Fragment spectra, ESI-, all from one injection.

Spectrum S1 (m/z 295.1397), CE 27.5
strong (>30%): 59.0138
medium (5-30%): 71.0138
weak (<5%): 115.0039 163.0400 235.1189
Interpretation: Composition C12H23O8-; not identified further. Estimated probability 1.00.
Annotated peaks: 59.0138 C2H3O2- | 71.0138 C3H3O2-

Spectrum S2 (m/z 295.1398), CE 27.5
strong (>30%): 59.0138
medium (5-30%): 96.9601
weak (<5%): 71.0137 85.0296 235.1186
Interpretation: Composition C12H23O8-; not identified further. Estimated probability 1.00.
Annotated peaks: 59.0138 C2H3O2- | 235.1186 C10H19O6-

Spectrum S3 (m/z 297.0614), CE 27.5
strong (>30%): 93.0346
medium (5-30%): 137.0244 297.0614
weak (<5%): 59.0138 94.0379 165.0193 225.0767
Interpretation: Likely formula C13H14O8 ([M-H]-, ion C13H13O8-). Class: Organooxygen compounds. Estimated probability 0.97.
Candidates for C13H14O8 [M-H]-, with the chance of each: O=C(O)C(=O)c1ccc(OC2OCC(O)C(O)C2O)cc1 (in silico), p=0.21 | not listed, p=0.79
Annotated peaks: 93.0346 C6H5O- | 137.0244 C7H5O3- | 297.0614 C13H13O8- precursor

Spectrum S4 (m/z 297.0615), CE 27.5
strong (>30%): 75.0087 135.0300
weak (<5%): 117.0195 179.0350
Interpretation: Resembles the [M-H]- spectrum of 2-[(E)-3-(3,4-dihydroxyphenyl)prop-2-enoyl]oxy-3,4-dihydroxy-2-methylbutanoic acid (CC(OC(=O)C=Cc1ccc(O)c(O)c1)(C(=O)O)C(O)CO, m/z 311.0772); the precursor differs by -CH2. That gives C13H14O8 ([M-H]-). Likely change: one CH2 fewer (demethylated form or lower homolog). The link is tentative.
Annotated peaks: 75.0087 C2H3O3- | 135.0300 C4H7O5- | 179.0350 C9H7O4-

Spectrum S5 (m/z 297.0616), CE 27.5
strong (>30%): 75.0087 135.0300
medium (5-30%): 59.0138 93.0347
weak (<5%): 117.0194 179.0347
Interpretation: Level 3: related to the [M-H]- ion of 2-[(E)-3-(3,4-dihydroxyphenyl)prop-2-enoyl]oxy-3,4-dihydroxy-2-methylbutanoic acid, CC(OC(=O)C=Cc1ccc(O)c(O)c1)(C(=O)O)C(O)CO, with -CH2 (-14.0157 Da). Ion C13H13O8-, neutral C13H14O8. Most simply one CH2 fewer (demethylated form or lower homolog), position undetermined. The scaffold is a hypothesis.
Annotated peaks: 59.0138 C2H3O2- | 75.0087 C2H3O3- | 93.0347 C6H5O- | 135.0300 C4H7O5- | 179.0347 C9H7O4-

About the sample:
Species named by the depositors: Begonia cucullata
Mass spectrometer: Q Exactive
Project: Reference metabolome of Begonia cucullata, several tissues, redundant spectra removed
